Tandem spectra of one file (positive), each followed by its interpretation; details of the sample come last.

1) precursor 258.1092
98.0280 = 38
98.9826 = 164
104.1083 = 689 (C5H14NO+ (loss of C3H7O5P))
114.0658 = 378
115.0686 = 44
125.0021 = 801
132.1031 = 69 (C6H14NO2+ (loss of C2H7O4P))
139.0553 = 47
142.0939 = 38
144.0986 = 34
146.0769 = 42
146.0954 = 119
146.1152 = 44
166.0639 = 53 (C5H13NO3P+ (loss of C3H8O3))
167.9867 = 57
184.0733 = 999 (C5H15NO4P+ (loss of C3H6O2))
185.0774 = 116
195.1166 = 35
198.9539 = 41
198.9769 = 70
240.1118 = 34
258.1122 = 86 (C8H21NO6P+ precursor)
Annotation: The ion is C8H21NO6P+. Confidence 1.00. It comes off at 20 s.

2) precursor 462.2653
126.0227 = 999 (C2H8NO3S+)
133.0994 = 182
145.1015 = 242 (C11H13+)
157.1031 = 218
159.1171 = 268 (C12H15+)
171.1181 = 296 (C13H15+)
185.1322 = 331 (C14H17+)
199.1489 = 625 (C15H19+)
208.0631 = 706 (C7H14NO4S+)
209.1325 = 591 (C16H17+)
211.1465 = 260 (C16H19+)
213.1638 = 553 (C16H21+)
225.1625 = 258 (C17H21+)
227.1427 = 740 (C16H19O+)
227.1779 = 439 (C17H23+)
229.1544 = 212
241.1951 = 224 (C18H25+)
295.2427 = 251
319.2399 = 428 (C24H31+ (loss of C2H9NO4S))
320.2403 = 192
337.2523 = 961 (C24H33O+ (loss of C2H7NO3S))
462.2647 = 619 (C26H40NO4S+ precursor)
Annotation: Level 3: related to the [M+H-2H2O]+ ion of Taurodeoxycholic acid, CC(CCC(=O)NCCS(=O)(=O)O)C1CCC2C3CCC4CC(O)CCC4(C)C3CC(O)C12C, with -H2 (-2.0157 Da). 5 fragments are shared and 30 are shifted. That gives C26H40NO4S+. The scaffold is a hypothesis. It comes off at 234 s.

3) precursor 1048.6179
337.2502 = 137
338.2547 = 35
462.2635 = 999
463.2699 = 360
464.2648 = 110
480.2769 = 561
481.2776 = 185
482.2792 = 48
498.2895 = 420
499.2930 = 160
500.2152 = 47
500.2925 = 49
516.2994 = 194
517.2987 = 67
520.2723 = 46
538.2773 = 216
539.2825 = 76
540.2791 = 37
997.4973 = 34
1031.5901 = 80 (C52H91N2O14S2+ (loss of NH3))
1032.5970 = 40
1033.5291 = 46
Annotation: The ion is C52H94N3O14S2+. Another ion of the same compound would help confirm this. Confidence 0.98. It comes off at 252 s.

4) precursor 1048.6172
337.2503 = 136
338.2477 = 47
462.2660 = 999
463.2686 = 339
464.2705 = 105
480.2762 = 557
481.2810 = 185
482.2766 = 55
498.2865 = 387
499.2865 = 130
500.2110 = 54
500.2845 = 43
516.2973 = 200
517.3019 = 63
518.2284 = 32
520.2744 = 41
538.2798 = 203
539.2865 = 75
554.2496 = 30
1031.5928 = 80 (C52H91N2O14S2+ (loss of NH3))
1032.5991 = 41
1033.5127 = 37
Annotation: The ion is C52H94N3O14S2+. Another ion of the same compound would help confirm this. Confidence 0.98. It comes off at 253 s.

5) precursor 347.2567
107.0860 = 107 (C8H11+)
119.0864 = 139 (C9H11+)
121.1033 = 123
135.1170 = 91 (C10H15+)
145.1020 = 195 (C11H13+)
147.1181 = 131 (C11H15+)
149.1341 = 195
159.1187 = 182
161.1329 = 205 (C12H17+ (loss of C10H18O3))
163.1499 = 120
167.1039 = 114
173.1339 = 316 (C13H17+ (loss of C9H18O3))
175.1489 = 189 (C13H19+ (loss of C9H16O3))
187.1438 = 83
193.1215 = 73 (C12H17O2+ (loss of C10H18O))
201.1633 = 86 (C15H21+ (loss of C7H14O3))
253.1918 = 102
255.2102 = 999 (C19H27+ (loss of C3H8O3))
256.2165 = 158
283.2423 = 62 (C21H31+ (loss of CH2O2 + H2O))
293.2294 = 131
329.2445 = 203
Annotation: The ion is C22H35O3+. Likely class: Steroids and steroid derivatives. Confidence 1.00. It comes off at 306 s.
Structure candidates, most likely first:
  13% CC1C(=O)OC2CC3C4CCC5CC(O)CCC5(C)C4CCC3(C)C21 as [M+H]+
  6% Dinordeoxycholic acid, CC(C(=O)O)C1CCC2C3CCC4CC(O)CCC4(C)C3CC(O)C12C as [M+H-H2O]+
  4% Bis-nor-chenodeoxycholic-acid, CC(C(=O)O)C1CCC2C3C(O)CC4CC(O)CCC4(C)C3CCC12C as [M+H-H2O]+
  77% none of these

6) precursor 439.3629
107.0860 = 45 (C8H11+)
112.0877 = 84 (C5H10N3+)
114.1025 = 71 (C5H12N3+)
115.0828 = 65
116.0705 = 238 (C5H10NO2+)
130.0969 = 77 (C5H12N3O+)
158.0932 = 672 (C6H12N3O2+)
159.0994 = 60
175.1205 = 613
176.1204 = 60
207.1367 = 39
213.1681 = 35
336.3278 = 47 (C22H42NO+ (loss of C2H5N3O2))
369.2754 = 121
370.2817 = 43
379.3358 = 49
380.3149 = 387 (C23H42NO3+ (loss of CH5N3))
381.3069 = 60
381.3261 = 77
422.3376 = 188 (C24H44N3O3+ (loss of NH3))
423.3383 = 43
439.3599 = 999 (C24H47N4O3+ precursor)
Annotation: Level 3: C24H46N4O3 | [M+H]+ | FA 18:1 amide of arginine or isomer. It comes off at 340 s.

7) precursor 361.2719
105.0711 = 94 (C8H9+)
107.0840 = 70
119.0897 = 74
121.1028 = 234
133.1025 = 109 (C10H13+)
135.1180 = 72 (C10H15+)
145.1025 = 175 (C11H13+)
147.1140 = 142
149.1313 = 143 (C11H17+)
159.1183 = 109 (C12H15+)
161.1343 = 165
173.1308 = 195
175.1462 = 85
187.1476 = 107 (C14H19+ (loss of C9H18O3))
201.1627 = 120 (C15H21+ (loss of C8H16O3))
229.1554 = 74
253.1927 = 113
255.2111 = 999 (C19H27+ (loss of C4H10O3))
256.2143 = 242
283.2397 = 134 (C21H31+ (loss of C2H6O3))
311.2392 = 100 (C22H31O+ (loss of CH6O2))
343.2587 = 75
Annotation: The ion is C23H37O3+. Likely class: Steroids and steroid derivatives. Confidence 0.97. It comes off at 351 s.
Structure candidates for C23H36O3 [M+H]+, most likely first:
  36% COC(=O)C(C)C1CCC2C3CC=C4CC(O)CCC4(C)C3CCC12C
  5% COC1CC2C3CCC(C(C)C(=O)O)C3(C)CCC2C2(C)CCC3CC312
  5% COC(=O)C(C)C1CCC2C3CC(O)C45CC4CCC5(C)C3CCC12C
  54% none of these

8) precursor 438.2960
155.0103 = 26
158.0938 = 51
175.1192 = 48
266.2830 = 999 (C18H36N+ (loss of C3H9O6P))
267.2867 = 210
284.2932 = 225 (C18H38NO+ (loss of C3H7O5P))
285.2963 = 39
364.2571 = 39
382.3224 = 28
420.2668 = 21
424.3543 = 22
438.2933 = 29 (C21H45NO6P+ precursor)
Annotation: C21H45NO6P+; most likely C21H44NO6P as [M+H]+. No structure assigned. Confidence 0.97. It comes off at 355 s.

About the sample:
Source given for the study: animalia
MS platform: maXis
Preparation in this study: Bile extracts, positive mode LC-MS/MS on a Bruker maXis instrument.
Material: bile
Method: positive mode LC-MS/MS, maXis
Data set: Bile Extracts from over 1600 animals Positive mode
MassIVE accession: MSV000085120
